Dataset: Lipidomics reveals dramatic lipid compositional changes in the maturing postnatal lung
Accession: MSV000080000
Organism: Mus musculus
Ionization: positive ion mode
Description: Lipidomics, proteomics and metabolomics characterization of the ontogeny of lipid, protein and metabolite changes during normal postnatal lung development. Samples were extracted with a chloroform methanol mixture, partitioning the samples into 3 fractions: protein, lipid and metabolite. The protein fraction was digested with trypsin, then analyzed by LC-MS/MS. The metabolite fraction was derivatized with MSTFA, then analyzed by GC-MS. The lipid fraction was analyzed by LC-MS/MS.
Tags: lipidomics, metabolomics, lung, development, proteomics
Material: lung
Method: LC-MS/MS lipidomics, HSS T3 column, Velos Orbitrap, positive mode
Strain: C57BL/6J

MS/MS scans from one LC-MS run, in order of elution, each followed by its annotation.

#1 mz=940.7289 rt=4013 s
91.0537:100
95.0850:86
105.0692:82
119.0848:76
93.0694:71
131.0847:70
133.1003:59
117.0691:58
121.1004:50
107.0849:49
Ion C61H98NO6+, likely [M+NH4]+ of C61H94O6; structure open. Likely class: Glycerolipids. Estimated probability 0.95.
Peak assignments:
- 91.0537 = C7H7+
- 93.0694 = C7H9+
- 95.0850 = C7H11+
- 105.0692 = C8H9+
- 107.0849 = C8H11+
- 117.0691 = C9H9+
- 119.0848 = C9H11+
- 121.1004 = C9H13+
- 131.0847 = C10H11+
- 133.1003 = C10H13+

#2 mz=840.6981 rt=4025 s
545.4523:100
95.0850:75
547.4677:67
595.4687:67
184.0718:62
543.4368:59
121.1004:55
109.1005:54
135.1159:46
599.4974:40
[M+NH4]+ of TG 50:6, C53H90O6 (rule-based lipid annotation).
Peak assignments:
- 95.0850 = C7H11+
- 109.1005 = C8H13+
- 121.1004 = C9H13+
- 135.1159 = C10H15+
- 543.4368 = C35H59O4+
- 545.4523 = C35H61O4+
- 547.4677 = C35H63O4+
- 595.4687 = C39H63O4+
- 599.4974 = C39H67O4+

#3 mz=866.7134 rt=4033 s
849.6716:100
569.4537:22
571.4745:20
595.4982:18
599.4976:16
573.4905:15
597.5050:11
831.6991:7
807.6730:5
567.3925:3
Level 3: TG 52:7 | C55H92O6 | [M+NH4]+. Only the total of carbons and double bonds is known.
Peak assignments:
- 569.4537 = C37H61O4+
- 597.5050 = C36H69O6+
- 599.4976 = C39H67O4+

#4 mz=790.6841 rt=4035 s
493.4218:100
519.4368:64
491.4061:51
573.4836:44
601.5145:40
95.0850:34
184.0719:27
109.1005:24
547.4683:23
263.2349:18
Lipid: TG 46:3 (C49H88O6, [M+NH4]+).
Peak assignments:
- 95.0850 = C7H11+
- 109.1005 = C8H13+
- 263.2349 = C18H31O+
- 491.4061 = C31H55O4+
- 493.4218 = C31H57O4+
- 519.4368 = C33H59O4+
- 547.4683 = C35H63O4+
- 573.4836 = C37H65O4+
- 601.5145 = C39H69O4+

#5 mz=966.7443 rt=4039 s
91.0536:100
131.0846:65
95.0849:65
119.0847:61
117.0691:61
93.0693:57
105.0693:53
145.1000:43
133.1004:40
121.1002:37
Ion C63H100NO6+, likely [M+NH4]+ of C63H96O6; structure open. Likely class: Glycerolipids. Estimated probability 0.98.
Peak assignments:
- 91.0536 = C7H7+
- 93.0693 = C7H9+
- 95.0849 = C7H11+
- 105.0693 = C8H9+
- 117.0691 = C9H9+
- 119.0847 = C9H11+
- 121.1002 = C9H13+
- 131.0846 = C10H11+
- 133.1004 = C10H13+
- 145.1000 = C11H13+

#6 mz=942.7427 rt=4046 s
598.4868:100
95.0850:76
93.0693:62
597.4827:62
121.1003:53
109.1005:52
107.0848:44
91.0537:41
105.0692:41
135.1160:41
Level 3: TG 58:11 | C61H96O6 | [M+NH4]+.
Peak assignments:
- 91.0537 = C7H7+
- 93.0693 = C7H9+
- 95.0850 = C7H11+
- 105.0692 = C8H9+
- 107.0848 = C8H11+
- 109.1005 = C8H13+
- 121.1003 = C9H13+
- 135.1160 = C10H15+
- 597.4827 = C39H65O4+

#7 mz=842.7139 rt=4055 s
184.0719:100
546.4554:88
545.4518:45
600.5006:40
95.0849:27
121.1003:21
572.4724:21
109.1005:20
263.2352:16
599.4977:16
triacylglycerol; TG 50:5; C53H92O6; [M+NH4]+. Only the total of carbons and double bonds is known.
Peak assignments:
- 95.0849 = C7H11+
- 109.1005 = C8H13+
- 121.1003 = C9H13+
- 263.2352 = C18H31O+
- 545.4518 = C35H61O4+
- 599.4977 = C39H67O4+

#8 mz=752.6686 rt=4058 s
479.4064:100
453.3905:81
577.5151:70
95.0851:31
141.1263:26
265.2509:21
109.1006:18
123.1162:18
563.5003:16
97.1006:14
Level 3: TG 43:1 | C46H86O6 | [M+NH4]+.
Peak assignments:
- 95.0851 = C7H11+
- 97.1006 = C7H13+
- 109.1006 = C8H13+
- 123.1162 = C9H15+
- 141.1263 = C9H17O+
- 265.2509 = C18H33O+
- 453.3905 = C28H53O4+
- 479.4064 = C30H55O4+
- 563.5003 = C36H67O4+
- 577.5151 = C37H69O4+

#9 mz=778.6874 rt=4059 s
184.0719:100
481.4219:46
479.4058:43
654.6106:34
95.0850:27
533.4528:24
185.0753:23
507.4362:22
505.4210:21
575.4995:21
[M+NH4]+ of TG 45:2, C48H88O6 (rule-based lipid annotation).
Peak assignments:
- 95.0850 = C7H11+
- 479.4058 = C30H55O4+
- 481.4219 = C30H57O4+
- 505.4210 = C32H57O4+
- 507.4362 = C32H59O4+
- 533.4528 = C34H61O4+
- 575.4995 = C37H67O4+

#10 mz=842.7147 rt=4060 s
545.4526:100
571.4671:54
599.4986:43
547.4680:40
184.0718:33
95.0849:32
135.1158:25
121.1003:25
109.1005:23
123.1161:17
Level 3: TG 50:5 | C53H92O6 | [M+NH4]+.
Peak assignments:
- 95.0849 = C7H11+
- 109.1005 = C8H13+
- 121.1003 = C9H13+
- 123.1161 = C9H15+
- 135.1158 = C10H15+
- 545.4526 = C35H61O4+
- 547.4680 = C35H63O4+
- 571.4671 = C37H63O4+
- 599.4986 = C39H67O4+

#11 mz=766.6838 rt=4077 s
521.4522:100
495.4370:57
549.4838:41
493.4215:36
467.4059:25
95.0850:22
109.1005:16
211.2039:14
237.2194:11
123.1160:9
[M+NH4]+ of TG 44:1, C47H88O6 (rule-based lipid annotation).
Peak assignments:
- 95.0850 = C7H11+
- 109.1005 = C8H13+
- 123.1160 = C9H15+
- 211.2039 = C14H27O+
- 237.2194 = C16H29O+
- 467.4059 = C29H55O4+
- 493.4215 = C31H57O4+
- 495.4370 = C31H59O4+
- 521.4522 = C33H61O4+
- 549.4838 = C35H65O4+

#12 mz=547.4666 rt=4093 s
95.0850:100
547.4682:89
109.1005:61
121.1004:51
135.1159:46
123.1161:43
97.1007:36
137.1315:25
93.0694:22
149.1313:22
Composition C35H63O4+; not identified further. Likely class: Glycerolipids. Estimated probability 0.97.
Peak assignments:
- 93.0694 = C7H9+
- 95.0850 = C7H11+
- 97.1007 = C7H13+
- 109.1005 = C8H13+
- 121.1004 = C9H13+
- 123.1161 = C9H15+
- 135.1159 = C10H15+
- 137.1315 = C10H17+
- 149.1313 = C11H17+
- 547.4682 = C35H63O4+ precursor

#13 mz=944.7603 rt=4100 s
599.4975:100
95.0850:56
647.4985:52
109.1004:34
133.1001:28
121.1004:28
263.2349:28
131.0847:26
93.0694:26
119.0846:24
Lipid: TG 58:10 (C61H98O6, [M+NH4]+). Only the total of carbons and double bonds is known.
Peak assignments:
- 93.0694 = C7H9+
- 95.0850 = C7H11+
- 109.1004 = C8H13+
- 119.0846 = C9H11+
- 121.1004 = C9H13+
- 131.0847 = C10H11+
- 133.1001 = C10H13+
- 263.2349 = C18H31O+
- 599.4975 = C39H67O4+
- 647.4985 = C43H67O4+

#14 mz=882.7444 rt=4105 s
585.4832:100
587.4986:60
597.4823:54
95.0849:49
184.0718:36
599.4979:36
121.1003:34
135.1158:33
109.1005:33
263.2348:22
triacylglycerol; TG 53:6; C56H96O6; [M+NH4]+.
Peak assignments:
- 95.0849 = C7H11+
- 109.1005 = C8H13+
- 121.1003 = C9H13+
- 135.1158 = C10H15+
- 263.2348 = C18H31O+
- 585.4832 = C38H65O4+
- 587.4986 = C38H67O4+
- 597.4823 = C39H65O4+
- 599.4979 = C39H67O4+

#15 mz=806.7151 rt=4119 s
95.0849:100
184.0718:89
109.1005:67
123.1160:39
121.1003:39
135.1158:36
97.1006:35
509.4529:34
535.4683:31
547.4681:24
Lipid: TG 47:2 (C50H92O6, [M+NH4]+). Sum composition; the individual chains are not resolved.
Peak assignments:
- 95.0849 = C7H11+
- 97.1006 = C7H13+
- 109.1005 = C8H13+
- 121.1003 = C9H13+
- 123.1160 = C9H15+
- 135.1158 = C10H15+
- 509.4529 = C32H61O4+
- 535.4683 = C34H63O4+
- 547.4681 = C35H63O4+

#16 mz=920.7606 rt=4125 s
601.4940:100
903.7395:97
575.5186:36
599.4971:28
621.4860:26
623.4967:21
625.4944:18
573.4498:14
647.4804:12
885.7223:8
[M+NH4]+ of TG 56:8, C59H98O6 (rule-based lipid annotation). Only the total of carbons and double bonds is known.
Peak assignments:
- 573.4498 = C39H59NO2+•
- 575.5186 = C34H71O6+
- 599.4971 = C39H67O4+
- 601.4940 = C42H65O2+
- 903.7395 = C59H99O6+

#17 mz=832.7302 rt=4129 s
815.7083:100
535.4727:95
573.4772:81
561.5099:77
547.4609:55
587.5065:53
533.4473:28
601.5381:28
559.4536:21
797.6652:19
Composition C52H98NO6+; not identified further. Likely class: Glycerolipids. Estimated probability 0.97.
Peak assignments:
- 559.4536 = C35H61NO4+•
- 561.5099 = C36H67NO3+•
- 815.7083 = C52H95O6+

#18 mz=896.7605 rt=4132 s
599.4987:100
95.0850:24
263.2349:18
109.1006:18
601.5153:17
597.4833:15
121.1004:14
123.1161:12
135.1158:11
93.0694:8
Level 3: TG 54:6 | C57H98O6 | [M+NH4]+. Sum composition; the individual chains are not resolved.
Peak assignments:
- 93.0694 = C7H9+
- 95.0850 = C7H11+
- 109.1006 = C8H13+
- 121.1004 = C9H13+
- 123.1161 = C9H15+
- 135.1158 = C10H15+
- 263.2349 = C18H31O+
- 597.4833 = C39H65O4+
- 599.4987 = C39H67O4+
- 601.5153 = C39H69O4+

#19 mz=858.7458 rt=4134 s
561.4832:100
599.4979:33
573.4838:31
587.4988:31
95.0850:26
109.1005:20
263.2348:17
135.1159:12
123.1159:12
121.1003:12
Level 3: TG 51:4 | C54H96O6 | [M+NH4]+. Only the total of carbons and double bonds is known.
Peak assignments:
- 95.0850 = C7H11+
- 109.1005 = C8H13+
- 121.1003 = C9H13+
- 123.1159 = C9H15+
- 135.1159 = C10H15+
- 263.2348 = C18H31O+
- 561.4832 = C36H65O4+
- 573.4838 = C37H65O4+
- 587.4988 = C38H67O4+
- 599.4979 = C39H67O4+

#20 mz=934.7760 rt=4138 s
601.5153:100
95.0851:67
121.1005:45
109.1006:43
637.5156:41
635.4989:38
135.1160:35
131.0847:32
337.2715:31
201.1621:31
[M+NH4]+ of TG 57:8, C60H100O6 (rule-based lipid annotation). Only the total of carbons and double bonds is known.
Peak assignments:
- 95.0851 = C7H11+
- 109.1006 = C8H13+
- 121.1005 = C9H13+
- 131.0847 = C10H11+
- 135.1160 = C10H15+
- 201.1621 = C15H21+
- 337.2715 = C21H37O3+
- 601.5153 = C39H69O4+
- 635.4989 = C42H67O4+
- 637.5156 = C42H69O4+

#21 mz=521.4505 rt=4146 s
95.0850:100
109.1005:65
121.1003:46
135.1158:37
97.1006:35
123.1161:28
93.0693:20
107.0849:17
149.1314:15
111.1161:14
Ion C33H61O4+, likely [M+H-H2O]+ of C33H62O5; structure open. Likely class: Glycerolipids. Estimated probability 0.95.
Peak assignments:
- 93.0693 = C7H9+
- 95.0850 = C7H11+
- 97.1006 = C7H13+
- 107.0849 = C8H11+
- 109.1005 = C8H13+
- 111.1161 = C8H15+
- 121.1003 = C9H13+
- 123.1161 = C9H15+
- 135.1158 = C10H15+
- 149.1314 = C11H17+

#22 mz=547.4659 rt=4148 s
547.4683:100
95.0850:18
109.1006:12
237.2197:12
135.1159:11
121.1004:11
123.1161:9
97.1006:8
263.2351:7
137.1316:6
Ion C35H63O4+, likely [M+H-H2O]+ of C35H64O5; structure open. Likely class: Glycerolipids. Estimated probability 0.92.
Peak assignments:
- 95.0850 = C7H11+
- 97.1006 = C7H13+
- 109.1006 = C8H13+
- 121.1004 = C9H13+
- 123.1161 = C9H15+
- 135.1159 = C10H15+
- 137.1316 = C10H17+
- 237.2197 = C16H29O+
- 263.2351 = C18H31O+
- 547.4683 = C35H63O4+ precursor

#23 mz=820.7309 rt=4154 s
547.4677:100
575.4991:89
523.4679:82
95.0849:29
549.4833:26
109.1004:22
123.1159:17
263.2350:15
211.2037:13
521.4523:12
Lipid: TG 48:2 (C51H94O6, [M+NH4]+). Sum composition; the individual chains are not resolved.
Peak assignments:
- 95.0849 = C7H11+
- 109.1004 = C8H13+
- 123.1159 = C9H15+
- 211.2037 = C14H27O+
- 263.2350 = C18H31O+
- 521.4523 = C33H61O4+
- 523.4679 = C33H63O4+
- 547.4677 = C35H63O4+
- 549.4833 = C35H65O4+
- 575.4991 = C37H67O4+

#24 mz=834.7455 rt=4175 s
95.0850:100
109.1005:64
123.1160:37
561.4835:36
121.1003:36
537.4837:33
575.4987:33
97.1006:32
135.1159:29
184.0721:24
Lipid: TG 49:2 (C52H96O6, [M+NH4]+). Sum composition; the individual chains are not resolved.
Peak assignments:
- 95.0850 = C7H11+
- 97.1006 = C7H13+
- 109.1005 = C8H13+
- 121.1003 = C9H13+
- 123.1160 = C9H15+
- 135.1159 = C10H15+
- 537.4837 = C34H65O4+
- 561.4835 = C36H65O4+
- 575.4987 = C37H67O4+

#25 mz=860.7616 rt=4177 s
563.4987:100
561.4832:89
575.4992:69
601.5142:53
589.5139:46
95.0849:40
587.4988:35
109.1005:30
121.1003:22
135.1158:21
Level 3: TG 51:3 | C54H98O6 | [M+NH4]+.
Peak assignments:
- 95.0849 = C7H11+
- 109.1005 = C8H13+
- 121.1003 = C9H13+
- 135.1158 = C10H15+
- 561.4832 = C36H65O4+
- 563.4987 = C36H67O4+
- 575.4992 = C37H67O4+
- 587.4988 = C38H67O4+
- 589.5139 = C38H69O4+
- 601.5142 = C39H69O4+

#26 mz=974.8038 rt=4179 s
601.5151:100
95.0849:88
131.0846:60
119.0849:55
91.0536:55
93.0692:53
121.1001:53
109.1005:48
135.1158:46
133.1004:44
Composition C63H108NO6+; not identified further. Likely class: Glycerolipids. Estimated probability 1.00.
Peak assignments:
- 91.0536 = C7H7+
- 93.0692 = C7H9+
- 95.0849 = C7H11+
- 109.1005 = C8H13+
- 119.0849 = C9H11+
- 121.1001 = C9H13+
- 131.0846 = C10H11+
- 133.1004 = C10H13+
- 135.1158 = C10H15+
- 601.5151 = C39H69O4+

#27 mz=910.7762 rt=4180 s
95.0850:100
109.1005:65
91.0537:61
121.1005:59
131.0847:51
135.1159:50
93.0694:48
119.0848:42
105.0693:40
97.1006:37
triacylglycerol; TG 55:6; C58H100O6; [M+NH4]+. Only the total of carbons and double bonds is known.
Peak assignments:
- 91.0537 = C7H7+
- 93.0694 = C7H9+
- 95.0850 = C7H11+
- 97.1006 = C7H13+
- 105.0693 = C8H9+
- 109.1005 = C8H13+
- 119.0848 = C9H11+
- 121.1005 = C9H13+
- 131.0847 = C10H11+
- 135.1159 = C10H15+

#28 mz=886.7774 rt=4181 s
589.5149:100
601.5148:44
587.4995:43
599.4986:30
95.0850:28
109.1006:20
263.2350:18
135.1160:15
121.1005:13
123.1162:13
Lipid: TG 53:4 (C56H100O6, [M+NH4]+).
Peak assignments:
- 95.0850 = C7H11+
- 109.1006 = C8H13+
- 121.1005 = C9H13+
- 123.1162 = C9H15+
- 135.1160 = C10H15+
- 263.2350 = C18H31O+
- 587.4995 = C38H67O4+
- 589.5149 = C38H69O4+
- 599.4986 = C39H67O4+
- 601.5148 = C39H69O4+

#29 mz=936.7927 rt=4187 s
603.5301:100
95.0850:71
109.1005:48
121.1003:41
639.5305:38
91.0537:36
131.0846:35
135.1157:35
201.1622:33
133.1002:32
[M+NH4]+ of TG 57:7, C60H102O6 (rule-based lipid annotation). Sum composition; the individual chains are not resolved.
Peak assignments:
- 91.0537 = C7H7+
- 95.0850 = C7H11+
- 109.1005 = C8H13+
- 121.1003 = C9H13+
- 131.0846 = C10H11+
- 133.1002 = C10H13+
- 135.1157 = C10H15+
- 201.1622 = C15H21+
- 603.5301 = C39H71O4+
- 639.5305 = C42H71O4+

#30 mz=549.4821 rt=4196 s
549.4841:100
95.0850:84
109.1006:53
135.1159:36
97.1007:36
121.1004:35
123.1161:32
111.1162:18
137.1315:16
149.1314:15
Composition C35H65O4+; not identified further. Likely class: Glycerolipids. Estimated probability 0.99.
Peak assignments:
- 95.0850 = C7H11+
- 97.1007 = C7H13+
- 109.1006 = C8H13+
- 111.1162 = C8H15+
- 121.1004 = C9H13+
- 123.1161 = C9H15+
- 135.1159 = C10H15+
- 137.1315 = C10H17+
- 149.1314 = C11H17+
- 549.4841 = C35H65O4+ precursor

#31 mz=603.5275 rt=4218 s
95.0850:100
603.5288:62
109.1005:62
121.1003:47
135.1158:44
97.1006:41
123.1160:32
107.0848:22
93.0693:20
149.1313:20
Composition C39H71O4+; not identified further. Likely class: Glycerolipids. Estimated probability 1.00.
Peak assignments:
- 93.0693 = C7H9+
- 95.0850 = C7H11+
- 97.1006 = C7H13+
- 107.0848 = C8H11+
- 109.1005 = C8H13+
- 121.1003 = C9H13+
- 123.1160 = C9H15+
- 135.1158 = C10H15+
- 149.1313 = C11H17+
- 603.5288 = C39H71O4+ precursor

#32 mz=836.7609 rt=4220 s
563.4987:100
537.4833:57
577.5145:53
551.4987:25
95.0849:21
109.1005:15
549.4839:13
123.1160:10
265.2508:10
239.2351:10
[M+NH4]+ of TG 49:1, C52H98O6 (rule-based lipid annotation).
Peak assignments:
- 95.0849 = C7H11+
- 109.1005 = C8H13+
- 123.1160 = C9H15+
- 239.2351 = C16H31O+
- 265.2508 = C18H33O+
- 537.4833 = C34H65O4+
- 549.4839 = C35H65O4+
- 551.4987 = C35H67O4+
- 563.4987 = C36H67O4+
- 577.5145 = C37H69O4+

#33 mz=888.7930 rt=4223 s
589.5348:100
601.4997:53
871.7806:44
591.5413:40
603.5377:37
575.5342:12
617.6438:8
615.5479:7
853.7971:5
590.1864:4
Composition C56H106NO6+; not identified further. Likely class: Glycerolipids. Estimated probability 1.00.
Peak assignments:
- 575.5342 = C38H71O3+
- 589.5348 = C35H73O6+

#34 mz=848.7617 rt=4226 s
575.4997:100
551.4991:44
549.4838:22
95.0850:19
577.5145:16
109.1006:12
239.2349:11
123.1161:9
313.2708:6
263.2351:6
Lipid: TG 50:2 (C53H98O6, [M+NH4]+). Only the total of carbons and double bonds is known.
Peak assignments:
- 95.0850 = C7H11+
- 109.1006 = C8H13+
- 123.1161 = C9H15+
- 239.2349 = C16H31O+
- 263.2351 = C18H31O+
- 313.2708 = C19H37O3+
- 549.4838 = C35H65O4+
- 551.4991 = C35H67O4+
- 575.4997 = C37H67O4+
- 577.5145 = C37H69O4+

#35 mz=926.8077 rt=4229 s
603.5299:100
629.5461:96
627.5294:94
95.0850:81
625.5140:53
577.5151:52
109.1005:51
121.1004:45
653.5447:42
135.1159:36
Level 3: TG 56:5 | C59H104O6 | [M+NH4]+.
Peak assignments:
- 95.0850 = C7H11+
- 109.1005 = C8H13+
- 121.1004 = C9H13+
- 135.1159 = C10H15+
- 577.5151 = C37H69O4+
- 603.5299 = C39H71O4+
- 625.5140 = C41H69O4+
- 627.5294 = C41H71O4+
- 629.5461 = C41H73O4+
- 653.5447 = C43H73O4+

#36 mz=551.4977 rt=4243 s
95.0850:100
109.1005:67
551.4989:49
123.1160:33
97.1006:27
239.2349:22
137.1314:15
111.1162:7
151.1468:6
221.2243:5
Composition C35H67O4+; not identified further. Likely class: Glycerolipids. Estimated probability 1.00.
Peak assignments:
- 95.0850 = C7H11+
- 97.1006 = C7H13+
- 109.1005 = C8H13+
- 111.1162 = C8H15+
- 123.1160 = C9H15+
- 137.1314 = C10H17+
- 151.1468 = C11H19+
- 221.2243 = C16H29+
- 239.2349 = C16H31O+
- 551.4989 = C35H67O4+ precursor

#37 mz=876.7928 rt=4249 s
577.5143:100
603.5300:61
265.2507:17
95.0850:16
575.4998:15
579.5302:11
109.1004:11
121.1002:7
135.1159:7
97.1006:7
Level 3: TG 52:2 | C55H102O6 | [M+NH4]+. Only the total of carbons and double bonds is known.
Peak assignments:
- 95.0850 = C7H11+
- 97.1006 = C7H13+
- 109.1004 = C8H13+
- 121.1002 = C9H13+
- 135.1159 = C10H15+
- 265.2507 = C18H33O+
- 575.4998 = C37H67O4+
- 577.5143 = C37H69O4+
- 579.5302 = C37H71O4+
- 603.5300 = C39H71O4+

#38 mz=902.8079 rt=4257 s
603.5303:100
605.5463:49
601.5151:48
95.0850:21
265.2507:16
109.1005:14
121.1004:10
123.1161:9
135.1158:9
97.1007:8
Level 3: TG 54:3 | C57H104O6 | [M+NH4]+.
Peak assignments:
- 95.0850 = C7H11+
- 97.1007 = C7H13+
- 109.1005 = C8H13+
- 121.1004 = C9H13+
- 123.1161 = C9H15+
- 135.1158 = C10H15+
- 265.2507 = C18H33O+
- 601.5151 = C39H69O4+
- 603.5303 = C39H71O4+
- 605.5463 = C39H73O4+
